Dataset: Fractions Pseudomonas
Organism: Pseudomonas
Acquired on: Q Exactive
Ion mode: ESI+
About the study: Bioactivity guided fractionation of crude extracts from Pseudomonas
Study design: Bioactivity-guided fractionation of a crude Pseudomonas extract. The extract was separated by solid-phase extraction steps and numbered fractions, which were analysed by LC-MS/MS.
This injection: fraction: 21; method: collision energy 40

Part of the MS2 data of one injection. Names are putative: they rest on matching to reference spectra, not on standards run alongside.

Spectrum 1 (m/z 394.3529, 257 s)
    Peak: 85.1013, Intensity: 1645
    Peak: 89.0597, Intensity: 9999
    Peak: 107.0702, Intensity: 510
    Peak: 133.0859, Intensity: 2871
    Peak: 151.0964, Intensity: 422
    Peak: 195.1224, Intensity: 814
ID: C21H48NO5+; most likely C21H44O5 as [M+NH4]+. No structure assigned. Class: Organooxygen compounds. (p = 0.94).
Peaks:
  m/z 85.1013 C6H13+
  m/z 107.0702 C4H11O3+
  m/z 151.0964 C6H15O4+
  m/z 195.1224 C8H19O5+ (C13H29N lost)
Ranked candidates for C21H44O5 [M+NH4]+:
  2-[2-[2-(2-tridecoxyethoxy)ethoxy]ethoxy]ethanol, CCCCCCCCCCCCCOCCOCCOCCOCCO 9%
  2-[2-[2-(2-tridecan-7-yloxyethoxy)ethoxy]ethoxy]ethanol, CCCCCCC(CCCCCC)OCCOCCOCCOCCO 6%
  CCCCCCCCCCCC(C)OCCOCCOCCOCCO (in silico) 4%
  none of these 81%

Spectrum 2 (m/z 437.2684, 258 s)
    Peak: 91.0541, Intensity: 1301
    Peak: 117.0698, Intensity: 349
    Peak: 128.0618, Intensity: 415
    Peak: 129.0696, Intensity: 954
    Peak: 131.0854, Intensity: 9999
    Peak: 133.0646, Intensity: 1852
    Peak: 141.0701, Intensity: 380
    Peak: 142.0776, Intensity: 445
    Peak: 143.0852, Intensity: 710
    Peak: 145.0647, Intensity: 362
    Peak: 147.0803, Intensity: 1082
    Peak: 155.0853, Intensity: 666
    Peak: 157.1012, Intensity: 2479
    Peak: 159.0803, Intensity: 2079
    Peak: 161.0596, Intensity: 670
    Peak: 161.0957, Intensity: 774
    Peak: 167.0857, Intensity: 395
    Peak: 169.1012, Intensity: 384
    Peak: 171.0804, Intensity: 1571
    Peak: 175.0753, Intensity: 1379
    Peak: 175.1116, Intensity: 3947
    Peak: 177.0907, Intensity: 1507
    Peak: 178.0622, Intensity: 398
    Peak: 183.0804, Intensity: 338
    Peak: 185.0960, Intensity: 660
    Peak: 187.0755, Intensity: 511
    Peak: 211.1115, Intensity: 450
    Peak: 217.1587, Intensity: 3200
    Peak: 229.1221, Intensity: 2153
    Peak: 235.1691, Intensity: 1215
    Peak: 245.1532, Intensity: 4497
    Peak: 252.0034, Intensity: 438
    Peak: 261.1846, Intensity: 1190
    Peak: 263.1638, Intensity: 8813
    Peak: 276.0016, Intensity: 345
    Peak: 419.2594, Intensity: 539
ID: Tentative composition C28H37O4+. (p = 0.78).
Peaks:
  m/z 91.0541 C7H7+
  m/z 129.0696 C10H9+
  m/z 131.0854 C10H11+
  m/z 133.0646 C9H9O+
  m/z 143.0852 C11H11+
  m/z 147.0803 C10H11O+
  m/z 155.0853 C12H11+
  m/z 157.1012 C12H13+
  m/z 159.0803 C11H11O+
  m/z 161.0596 C10H9O2+
  m/z 161.0957 C11H13O+
  m/z 171.0804 C12H11O+
  m/z 175.0753 C11H11O2+
  m/z 175.1116 C12H15O+
  m/z 177.0907 C11H13O2+
  m/z 185.0960 C13H13O+
  m/z 187.0755 C12H11O2+
  m/z 211.1115 C15H15O+
  m/z 217.1587 C15H21O+
  m/z 229.1221 C15H17O2+
  m/z 235.1691 C15H23O2+
  m/z 245.1532 C16H21O2+ (C12H16O2 lost)
  m/z 261.1846 C17H25O2+ (C11H12O2 lost)
  m/z 263.1638 C16H23O3+ (C12H14O lost)
  m/z 419.2594 C28H35O3+ (H2O lost)

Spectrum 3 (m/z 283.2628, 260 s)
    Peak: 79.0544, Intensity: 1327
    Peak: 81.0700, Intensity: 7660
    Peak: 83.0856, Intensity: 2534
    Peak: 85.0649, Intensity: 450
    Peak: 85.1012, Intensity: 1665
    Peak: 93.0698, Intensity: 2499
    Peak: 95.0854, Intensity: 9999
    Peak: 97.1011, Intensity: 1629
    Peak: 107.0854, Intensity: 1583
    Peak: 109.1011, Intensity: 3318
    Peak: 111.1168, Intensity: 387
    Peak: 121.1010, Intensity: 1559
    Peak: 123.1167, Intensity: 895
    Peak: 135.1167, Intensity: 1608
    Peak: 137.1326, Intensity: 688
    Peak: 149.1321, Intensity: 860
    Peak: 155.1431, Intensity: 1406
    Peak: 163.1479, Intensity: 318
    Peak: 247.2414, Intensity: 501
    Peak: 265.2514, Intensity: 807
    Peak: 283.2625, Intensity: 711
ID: [M+H]+ of C18H34O2. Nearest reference: FA 18:1; the fit is partial. Compound class: fatty acid.
Peaks:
  m/z 79.0544 C6H7+
  m/z 81.0700 C6H9+
  m/z 83.0856 C6H11+
  m/z 85.0649 C5H9O+ (C13H26O lost)
  m/z 85.1012 C6H13+ (C12H22O2 lost)
  m/z 93.0698 C7H9+ (C11H26O2 lost)
  m/z 95.0854 C7H11+ (C11H24O2 lost)
  m/z 97.1011 C7H13+ (C11H22O2 lost)
  m/z 107.0854 C8H11+ (C10H24O2 lost)
  m/z 109.1011 C8H13+ (C10H22O2 lost)
  m/z 111.1168 C8H15+ (C10H20O2 lost)
  m/z 121.1010 C9H13+ (C9H22O2 lost)
  m/z 123.1167 C9H15+ (C9H20O2 lost)
  m/z 135.1167 C10H15+ (C8H20O2 lost)
  m/z 137.1326 C10H17+ (C8H18O2 lost)
  m/z 149.1321 C11H17+ (C7H18O2 lost)
  m/z 155.1431 C10H19O+ (C8H16O lost)
  m/z 247.2414 C18H31+ (2 H2O lost)
  m/z 265.2514 C18H33O+ (H2O lost)
  m/z 283.2625 precursor

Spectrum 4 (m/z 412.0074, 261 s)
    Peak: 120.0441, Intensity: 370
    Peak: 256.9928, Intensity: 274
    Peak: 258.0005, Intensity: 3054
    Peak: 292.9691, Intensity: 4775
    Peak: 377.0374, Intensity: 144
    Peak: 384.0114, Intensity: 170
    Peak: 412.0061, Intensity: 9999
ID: C20H12Cl2N3OS+; most likely C20H11Cl2N3OS as [M+H]+. No structure assigned. Class: Quinolines and derivatives. (p = 0.96).
Peaks:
  m/z 120.0441 C7H6NO+
  m/z 292.9691 C13H7Cl2N2S+ (C7H5NO lost)
  m/z 412.0061 precursor
Ranked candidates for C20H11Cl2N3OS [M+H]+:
  Pyonitrin D, Oc1ccccc1-c1nc(-c2nc3c(Cl)cccc3c3c(Cl)c[nH]c23)cs1 49%
  Oc1ccccc1-c1nc(-c2nc3c(Cl)cc(Cl)cc3c3cc[nH]c23)cs1 (in silico) 6%
  none of these 45%

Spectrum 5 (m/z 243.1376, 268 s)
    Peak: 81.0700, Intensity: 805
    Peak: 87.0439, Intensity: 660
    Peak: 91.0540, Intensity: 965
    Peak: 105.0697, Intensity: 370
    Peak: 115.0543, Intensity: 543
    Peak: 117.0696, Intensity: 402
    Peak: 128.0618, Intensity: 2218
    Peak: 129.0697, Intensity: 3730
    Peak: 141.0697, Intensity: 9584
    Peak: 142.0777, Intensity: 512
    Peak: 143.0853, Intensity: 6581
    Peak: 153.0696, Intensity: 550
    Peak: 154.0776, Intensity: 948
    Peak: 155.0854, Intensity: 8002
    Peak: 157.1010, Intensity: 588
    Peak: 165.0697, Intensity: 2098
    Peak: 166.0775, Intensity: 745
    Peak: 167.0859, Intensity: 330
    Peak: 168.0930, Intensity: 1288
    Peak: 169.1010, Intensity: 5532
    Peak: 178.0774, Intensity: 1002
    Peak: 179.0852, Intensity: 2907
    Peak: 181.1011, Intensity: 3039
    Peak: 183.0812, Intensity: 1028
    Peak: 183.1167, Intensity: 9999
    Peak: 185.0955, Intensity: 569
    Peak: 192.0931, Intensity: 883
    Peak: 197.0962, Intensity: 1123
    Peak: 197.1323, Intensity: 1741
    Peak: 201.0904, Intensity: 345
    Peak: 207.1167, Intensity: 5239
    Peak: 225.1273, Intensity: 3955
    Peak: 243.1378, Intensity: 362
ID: Ion formula C16H19O2+; adduct and structure open. (p = 1.00).
Peaks:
  m/z 81.0700 C6H9+ (C10H10O2 lost)
  m/z 87.0439 C4H7O2+ (C12H12 lost)
  m/z 91.0540 C7H7+ (C9H12O2 lost)
  m/z 115.0543 C9H7+ (C7H12O2 lost)
  m/z 117.0696 C9H9+ (C7H10O2 lost)
  m/z 128.0618 C10H8+•
  m/z 129.0697 C10H9+ (C6H10O2 lost)
  m/z 141.0697 C11H9+ (C5H10O2 lost)
  m/z 143.0853 C11H11+ (C5H8O2 lost)
  m/z 153.0696 C12H9+ (C4H10O2 lost)
  m/z 155.0854 C12H11+ (C4H8O2 lost)
  m/z 157.1010 C12H13+ (C4H6O2 lost)
  m/z 165.0697 C13H9+ (C3H10O2 lost)
  m/z 168.0930 C13H12+•
  m/z 169.1010 C13H13+ (C3H6O2 lost)
  m/z 178.0774 C14H10+•
  m/z 179.0852 C14H11+ (C2H8O2 lost)
  m/z 181.1011 C14H13+ (C2H6O2 lost)
  m/z 183.0812 C13H11O+ (C3H8O lost)
  m/z 183.1167 C14H15+ (C2H4O2 lost)
  m/z 185.0955 C13H13O+ (C3H6O lost)
  m/z 197.0962 C14H13O+ (C2H6O lost)
  m/z 197.1323 C15H17+ (CH2O2 lost)
  m/z 207.1167 C16H15+ (2 H2O lost)
  m/z 225.1273 C16H17O+ (H2O lost)
  m/z 243.1378 precursor
Ranked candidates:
  6-[2-[(E)-3-hydroxybut-1-enyl]phenyl]hex-5-enoic acid, CC(O)C=Cc1ccccc1C=CCCCC(=O)O as [M+H-H2O]+ 38%
  O=C1CCC2(O1)C1CCC2Cc2ccccc2C1 as [M+H]+ 4%
  O=C(O)CCC1(O)C2CCC1Cc1ccccc1C2 as [M+H-H2O]+ 3%
  none of these 55%

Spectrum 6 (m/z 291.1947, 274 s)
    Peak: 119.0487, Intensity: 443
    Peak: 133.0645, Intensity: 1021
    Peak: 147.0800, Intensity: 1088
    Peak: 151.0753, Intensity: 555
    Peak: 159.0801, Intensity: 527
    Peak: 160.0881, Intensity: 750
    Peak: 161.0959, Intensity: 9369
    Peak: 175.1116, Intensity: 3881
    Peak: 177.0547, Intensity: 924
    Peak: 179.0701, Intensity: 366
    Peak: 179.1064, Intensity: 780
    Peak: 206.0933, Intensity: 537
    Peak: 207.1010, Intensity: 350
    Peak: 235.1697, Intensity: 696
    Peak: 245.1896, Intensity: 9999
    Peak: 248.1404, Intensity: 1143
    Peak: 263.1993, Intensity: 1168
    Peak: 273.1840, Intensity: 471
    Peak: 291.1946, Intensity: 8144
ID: Ion formula C18H27O3+; adduct and structure open. (p = 0.99).
Peaks:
  m/z 119.0487 C8H7O+ (C10H20O2 lost)
  m/z 133.0645 C9H9O+ (C9H18O2 lost)
  m/z 147.0800 C10H11O+ (C8H16O2 lost)
  m/z 151.0753 C9H11O2+ (C9H16O lost)
  m/z 159.0801 C11H11O+ (C7H16O2 lost)
  m/z 161.0959 C11H13O+ (C7H14O2 lost)
  m/z 175.1116 C12H15O+ (C6H12O2 lost)
  m/z 177.0547 C10H9O3+ (C8H18 lost)
  m/z 179.1064 C11H15O2+ (C7H12O lost)
  m/z 235.1697 C15H23O2+ (C3H4O lost)
  m/z 245.1896 C17H25O+ (CH2O2 lost)
  m/z 248.1404 C15H20O3+•
  m/z 263.1993 C17H27O2+ (CO lost)
  m/z 273.1840 C18H25O2+ (H2O lost)
  m/z 291.1946 precursor

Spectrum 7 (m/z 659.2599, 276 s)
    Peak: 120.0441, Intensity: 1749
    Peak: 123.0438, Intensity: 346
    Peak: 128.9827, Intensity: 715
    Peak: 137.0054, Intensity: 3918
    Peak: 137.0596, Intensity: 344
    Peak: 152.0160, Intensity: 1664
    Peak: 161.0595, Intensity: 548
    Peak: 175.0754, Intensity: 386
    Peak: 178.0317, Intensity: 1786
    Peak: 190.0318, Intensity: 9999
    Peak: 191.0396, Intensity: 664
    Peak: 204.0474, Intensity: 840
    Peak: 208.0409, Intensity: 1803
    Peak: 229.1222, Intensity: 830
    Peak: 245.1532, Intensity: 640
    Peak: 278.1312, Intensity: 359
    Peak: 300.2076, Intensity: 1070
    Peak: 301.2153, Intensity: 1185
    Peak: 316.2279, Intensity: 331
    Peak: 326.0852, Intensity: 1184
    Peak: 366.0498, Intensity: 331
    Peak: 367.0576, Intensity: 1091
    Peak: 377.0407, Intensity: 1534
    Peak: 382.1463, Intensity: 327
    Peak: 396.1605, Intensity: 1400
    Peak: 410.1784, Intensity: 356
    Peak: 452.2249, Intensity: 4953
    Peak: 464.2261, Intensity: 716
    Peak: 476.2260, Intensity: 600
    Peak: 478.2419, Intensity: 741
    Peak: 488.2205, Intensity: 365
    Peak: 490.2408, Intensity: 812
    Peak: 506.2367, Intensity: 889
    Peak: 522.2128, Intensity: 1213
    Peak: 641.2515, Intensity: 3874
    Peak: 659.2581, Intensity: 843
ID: C34H41F2N2O7S+ fits the precursor and fragments; [M+H]+ of C34H40F2N2O7S. Structure not assigned.
Peaks:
  m/z 120.0441 C7H6NO+
  m/z 161.0595 C10H9O2+
  m/z 245.1532 C16H21O2+
  m/z 300.2076 C20H28O2+•
  m/z 301.2153 C20H29O2+
  m/z 641.2515 C34H39F2N2O6S+ (H2O lost)
  m/z 659.2581 precursor

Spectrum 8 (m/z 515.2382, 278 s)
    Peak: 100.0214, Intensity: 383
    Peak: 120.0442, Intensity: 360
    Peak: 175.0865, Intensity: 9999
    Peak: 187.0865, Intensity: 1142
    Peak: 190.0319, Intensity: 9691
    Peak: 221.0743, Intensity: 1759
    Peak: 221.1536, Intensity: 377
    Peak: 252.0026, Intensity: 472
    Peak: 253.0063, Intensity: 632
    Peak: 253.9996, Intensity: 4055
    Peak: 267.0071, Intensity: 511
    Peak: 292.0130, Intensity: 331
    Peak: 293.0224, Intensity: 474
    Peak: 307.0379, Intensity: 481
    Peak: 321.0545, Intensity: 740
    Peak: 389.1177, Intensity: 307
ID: No annotation.

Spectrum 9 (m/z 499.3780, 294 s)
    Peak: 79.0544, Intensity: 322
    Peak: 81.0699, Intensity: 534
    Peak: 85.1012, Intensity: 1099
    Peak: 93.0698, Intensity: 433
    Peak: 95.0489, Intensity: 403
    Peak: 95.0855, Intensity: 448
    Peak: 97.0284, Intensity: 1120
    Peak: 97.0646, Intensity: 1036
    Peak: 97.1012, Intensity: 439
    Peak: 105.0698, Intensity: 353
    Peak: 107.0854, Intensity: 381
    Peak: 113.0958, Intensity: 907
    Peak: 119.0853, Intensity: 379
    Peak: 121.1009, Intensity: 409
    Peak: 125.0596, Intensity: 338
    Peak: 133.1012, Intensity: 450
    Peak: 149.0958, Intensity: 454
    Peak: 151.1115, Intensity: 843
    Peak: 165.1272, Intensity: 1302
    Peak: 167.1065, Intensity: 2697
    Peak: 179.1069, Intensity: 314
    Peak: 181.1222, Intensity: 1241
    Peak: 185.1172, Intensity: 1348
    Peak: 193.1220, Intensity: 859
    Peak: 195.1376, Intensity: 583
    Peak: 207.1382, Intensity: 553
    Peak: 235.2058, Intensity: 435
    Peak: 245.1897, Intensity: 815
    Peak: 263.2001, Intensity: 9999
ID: Tentative composition C32H51O4+. (p = 0.61).
Peaks:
  m/z 81.0699 C6H9+
  m/z 85.1012 C6H13+
  m/z 93.0698 C7H9+
  m/z 95.0489 C6H7O+
  m/z 95.0855 C7H11+
  m/z 97.0284 C5H5O2+
  m/z 97.0646 C6H9O+
  m/z 97.1012 C7H13+
  m/z 113.0958 C7H13O+
  m/z 121.1009 C9H13+
  m/z 133.1012 C10H13+
  m/z 149.0958 C10H13O+
  m/z 151.1115 C10H15O+
  m/z 165.1272 C11H17O+
  m/z 167.1065 C10H15O2+
  m/z 181.1222 C11H17O2+
  m/z 185.1172 C10H17O3+
  m/z 193.1220 C12H17O2+
  m/z 195.1376 C12H19O2+
  m/z 207.1382 C13H19O2+
  m/z 235.2058 C16H27O+
  m/z 245.1897 C17H25O+
  m/z 263.2001 C17H27O2+

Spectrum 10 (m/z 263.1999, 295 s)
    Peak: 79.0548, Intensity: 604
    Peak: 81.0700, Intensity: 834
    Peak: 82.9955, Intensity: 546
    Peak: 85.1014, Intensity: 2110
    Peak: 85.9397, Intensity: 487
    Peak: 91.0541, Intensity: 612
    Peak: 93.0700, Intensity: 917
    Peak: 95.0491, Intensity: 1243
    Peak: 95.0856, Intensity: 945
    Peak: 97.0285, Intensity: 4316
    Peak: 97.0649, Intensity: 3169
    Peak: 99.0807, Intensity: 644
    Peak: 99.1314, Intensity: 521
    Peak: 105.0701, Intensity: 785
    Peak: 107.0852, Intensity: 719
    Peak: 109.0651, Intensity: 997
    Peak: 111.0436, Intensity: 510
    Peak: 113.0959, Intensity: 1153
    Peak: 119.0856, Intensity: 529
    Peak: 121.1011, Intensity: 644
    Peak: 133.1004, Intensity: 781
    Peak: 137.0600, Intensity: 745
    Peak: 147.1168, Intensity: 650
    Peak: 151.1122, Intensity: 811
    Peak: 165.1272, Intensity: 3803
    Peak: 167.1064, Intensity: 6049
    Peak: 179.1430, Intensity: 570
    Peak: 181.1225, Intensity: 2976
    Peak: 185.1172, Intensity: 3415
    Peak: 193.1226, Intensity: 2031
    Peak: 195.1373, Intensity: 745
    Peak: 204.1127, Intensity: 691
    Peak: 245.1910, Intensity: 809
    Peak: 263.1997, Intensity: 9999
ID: Ion formula C17H27O2+; adduct and structure open. (p = 0.99).
Peaks:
  m/z 79.0548 C6H7+ (C11H20O2 lost)
  m/z 81.0700 C6H9+ (C11H18O2 lost)
  m/z 85.1014 C6H13+ (C11H14O2 lost)
  m/z 91.0541 C7H7+ (C10H20O2 lost)
  m/z 93.0700 C7H9+ (C10H18O2 lost)
  m/z 95.0491 C6H7O+ (C11H20O lost)
  m/z 95.0856 C7H11+ (C10H16O2 lost)
  m/z 97.0285 C5H5O2+ (C12H22 lost)
  m/z 97.0649 C6H9O+ (C11H18O lost)
  m/z 99.0807 C6H11O+ (C11H16O lost)
  m/z 105.0701 C8H9+ (C9H18O2 lost)
  m/z 107.0852 C8H11+ (C9H16O2 lost)
  m/z 109.0651 C7H9O+ (C10H18O lost)
  m/z 111.0436 C6H7O2+ (C11H20 lost)
  m/z 113.0959 C7H13O+ (C10H14O lost)
  m/z 119.0856 C9H11+ (C8H16O2 lost)
  m/z 121.1011 C9H13+ (C8H14O2 lost)
  m/z 133.1004 C10H13+ (C7H14O2 lost)
  m/z 137.0600 C8H9O2+ (C9H18 lost)
  m/z 147.1168 C11H15+ (C6H12O2 lost)
  m/z 151.1122 C10H15O+ (C7H12O lost)
  m/z 165.1272 C11H17O+ (C6H10O lost)
  m/z 167.1064 C10H15O2+ (C7H12 lost)
  m/z 179.1430 C12H19O+ (C5H8O lost)
  m/z 181.1225 C11H17O2+ (C6H10 lost)
  m/z 193.1226 C12H17O2+ (C5H10 lost)
  m/z 195.1373 C12H19O2+ (C5H8 lost)
  m/z 245.1910 C17H25O+ (H2O lost)
  m/z 263.1997 precursor

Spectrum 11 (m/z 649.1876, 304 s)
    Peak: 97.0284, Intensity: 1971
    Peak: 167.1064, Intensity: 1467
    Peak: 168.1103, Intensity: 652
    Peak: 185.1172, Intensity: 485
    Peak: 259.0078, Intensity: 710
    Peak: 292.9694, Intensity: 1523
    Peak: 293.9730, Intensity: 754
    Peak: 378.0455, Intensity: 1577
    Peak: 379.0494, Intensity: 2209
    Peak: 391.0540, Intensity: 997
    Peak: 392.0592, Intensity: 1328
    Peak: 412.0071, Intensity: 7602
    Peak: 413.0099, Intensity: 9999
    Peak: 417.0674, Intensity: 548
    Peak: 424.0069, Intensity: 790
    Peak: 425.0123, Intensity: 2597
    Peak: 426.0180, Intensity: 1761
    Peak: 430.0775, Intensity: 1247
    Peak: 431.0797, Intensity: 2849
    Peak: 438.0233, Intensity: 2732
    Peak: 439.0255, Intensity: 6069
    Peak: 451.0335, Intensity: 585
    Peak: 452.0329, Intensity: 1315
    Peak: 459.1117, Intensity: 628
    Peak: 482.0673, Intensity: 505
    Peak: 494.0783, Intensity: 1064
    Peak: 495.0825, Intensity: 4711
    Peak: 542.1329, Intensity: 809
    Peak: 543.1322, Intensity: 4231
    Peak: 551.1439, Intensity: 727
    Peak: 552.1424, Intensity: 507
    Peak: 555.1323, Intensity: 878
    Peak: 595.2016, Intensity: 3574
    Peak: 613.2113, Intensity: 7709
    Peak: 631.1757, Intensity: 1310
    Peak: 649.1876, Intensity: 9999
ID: Formula C31H27ClF2N8O4 ([M+H]+), rings plus double bonds: 21. No structure assigned.
Peaks:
  m/z 185.1172 C10H17O3+
  m/z 452.0329 C19H7ClF2N8O2+•
  m/z 482.0673 C25H13ClN5O4+ (C6H15F2N3 lost)
  m/z 494.0783 C22H14ClFN7O4+ (C9H14FN lost)
  m/z 495.0825 C28H14ClF2N4O+ (C3H14N4O3 lost)
  m/z 542.1329 C27H21ClN7O4+ (C4H7F2N lost)
  m/z 552.1424 C30H23ClN5O4+ (CH5F2N3 lost)
  m/z 595.2016 C31H25F2N8O3+ (H3ClO lost)
  m/z 613.2113 C31H27F2N8O4+ (HCl lost)
  m/z 631.1757 C31H26ClF2N8O3+ (H2O lost)
  m/z 649.1876 precursor

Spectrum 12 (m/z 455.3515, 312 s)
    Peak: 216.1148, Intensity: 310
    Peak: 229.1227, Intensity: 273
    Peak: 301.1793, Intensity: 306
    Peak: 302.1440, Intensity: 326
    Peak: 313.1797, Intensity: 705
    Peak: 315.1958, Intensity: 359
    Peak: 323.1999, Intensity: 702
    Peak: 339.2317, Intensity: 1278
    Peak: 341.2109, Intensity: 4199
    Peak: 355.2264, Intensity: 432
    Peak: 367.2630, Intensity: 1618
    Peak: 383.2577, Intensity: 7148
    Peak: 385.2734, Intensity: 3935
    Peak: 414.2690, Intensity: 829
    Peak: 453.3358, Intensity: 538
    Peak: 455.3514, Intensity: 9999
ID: Ion formula C30H47O3+; adduct and structure open. (p = 0.94).
Peaks:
  m/z 301.1793 C19H25O3+ (C11H22 lost)
  m/z 313.1797 C20H25O3+ (C10H22 lost)
  m/z 315.1958 C20H27O3+ (C10H20 lost)
  m/z 339.2317 C23H31O2+ (C7H16O lost)
  m/z 341.2109 C22H29O3+ (C8H18 lost)
  m/z 355.2264 C23H31O3+ (C7H16 lost)
  m/z 367.2630 C25H35O2+ (C5H12O lost)
  m/z 383.2577 C25H35O3+ (C5H12 lost)
  m/z 385.2734 C25H37O3+ (C5H10 lost)
  m/z 455.3514 precursor
